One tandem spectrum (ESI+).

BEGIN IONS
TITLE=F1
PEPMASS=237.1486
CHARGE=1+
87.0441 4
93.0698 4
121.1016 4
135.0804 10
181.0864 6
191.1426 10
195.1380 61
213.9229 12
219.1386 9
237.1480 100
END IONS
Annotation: Ion formula C14H21O3+; adduct and structure open. RT = 4.3 min.
Annotated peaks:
  m/z 87.0441 C4H7O2+
  m/z 93.0698 C7H9+
  m/z 121.1016 C9H13+
  m/z 135.0804 C9H11O+
  m/z 181.0864 C10H13O3+ (loss of C4H8)
  m/z 191.1426 C13H19O+ (loss of CH2O2)
  m/z 195.1380 C12H19O2+ (loss of C2H2O)
  m/z 219.1386 C14H19O2+ (loss of H2O)
  m/z 237.1480 precursor
